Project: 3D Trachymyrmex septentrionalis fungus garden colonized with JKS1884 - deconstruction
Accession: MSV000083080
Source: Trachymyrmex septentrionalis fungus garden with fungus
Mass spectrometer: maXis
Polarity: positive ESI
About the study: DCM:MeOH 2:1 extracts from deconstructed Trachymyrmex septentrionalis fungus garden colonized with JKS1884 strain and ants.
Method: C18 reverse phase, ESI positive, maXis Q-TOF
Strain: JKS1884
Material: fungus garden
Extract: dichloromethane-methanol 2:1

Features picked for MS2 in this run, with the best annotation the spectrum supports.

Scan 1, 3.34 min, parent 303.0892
strong (>30%): 230.0601 [C13H11ClN2+•] 235.0869 [C15H11N2O+] 244.0526 [C14H11ClNO+] 249.1029 [C16H13N2O+] 250.1100 [C16H14N2O+•] 270.0560 [C15H11ClN2O+•] 285.0797 [C16H14ClN2O+]
medium (5-30%): 140.0718 164.0266 [C9H7ClN+] 193.0867 201.0336 [C12H8ClN+•] 202.0433 204.0432 207.0906 216.0564 217.0557 221.1073 [C15H13N2+] 222.1146 [C15H14N2+•] 223.1237 [C15H15N2+] 226.0404 228.0571 [C14H11ClN+] 229.0565 232.0570 236.0874 246.0492 251.1147 255.0385 257.0838 [C15H14ClN2+] 259.0851 268.0806 268.1223 271.0552 272.0505 275.0940 [C15H16ClN2O+] 287.0775 303.0882 [C16H16ClN2O2+ (precursor)]
Identity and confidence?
Level 4: C16H15ClN2O2 | [M+H]+.

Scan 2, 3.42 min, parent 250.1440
strong (>30%): 119.0492 [C8H7O+] 123.0448 [C7H7O2+] 136.0762 [C8H10NO+] 147.0440 [C9H7O2+]
medium (5-30%): 95.0491 [C6H7O+] 124.0484 137.0804 165.0551 [C9H9O3+]
weak (<5%): 121.0654 [C8H9O+] 137.0573
Best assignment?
Ion formula C14H20NO3+; adduct and structure open. Likely class: Carboxylic acids and derivatives. Confidence 0.98.

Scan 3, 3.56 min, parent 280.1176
strong (>30%): 178.0503 [C9H8NO3+] 192.0657 [C10H10NO3+] 234.1129 [C13H16NO3+]
medium (5-30%): 166.0498 [C8H8NO3+] 179.0536 193.0683 235.1149
Identity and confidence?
Ion formula C14H18NO5+; adduct and structure open. Likely class: Carboxylic acids and derivatives. Confidence 1.00.

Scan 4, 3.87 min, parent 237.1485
strong (>30%): 121.0294 [C7H5O2+] 125.0237 [C6H5O3+] 139.0398 [C7H7O3+] 153.0549 [C8H9O3+] 219.0651
medium (5-30%): 105.0715 107.0142 107.0523 107.0870 117.0695 [C9H9+] 119.0881 121.0654 [C8H9O+] 121.1035 131.0889 135.0812 [C9H11O+] 137.1325 [C10H17+] 140.0440 145.1025 149.0592 [C9H9O2+] 154.0573 163.0759 [C10H11O2+] 167.0346 167.0728 173.1333 [C13H17+] 191.0707 220.0692
weak (<5%): 126.0268 135.1193 149.0972 [C10H13O+] 158.1080 159.1180 [C12H15+]
What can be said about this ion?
Ion C14H21O3+, likely [M+H]+ of C14H20O3; structure open. Confidence 0.96.
Chance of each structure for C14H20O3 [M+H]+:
3-[(E)-dec-1-enyl]furan-2,5-dione, CCCCCCCCC=CC1=CC(=O)OC1=O 19%
3-(8-methylnon-1-enyl)furan-2,5-dione, CC(C)CCCCCC=CC1=CC(=O)OC1=O 4%
something else 77%

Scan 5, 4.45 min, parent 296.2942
strong (>30%): 296.2944 [C19H38NO+ (precursor)]
medium (5-30%): 95.0866 [C7H11+] 109.1020 [C8H13+] 123.1204 278.2838 [C19H36N+]
weak (<5%): 95.0689 97.0909 102.0927 105.0600 121.0995 122.1095 125.0990 131.1387 139.0377 143.0868 147.0463 147.1126 152.1421 153.1446 154.1602 [C10H20N+] 163.0236 165.0509 173.1284 175.1166 179.0352 180.1745 [C12H22N+] 191.1031 196.2125 202.1115 221.0659 223.0536 236.1184 258.1076 276.2609 279.2809 280.2654 [C18H34NO+]
What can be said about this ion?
Ion formula C19H38NO+; adduct and structure open. Confidence 0.97.
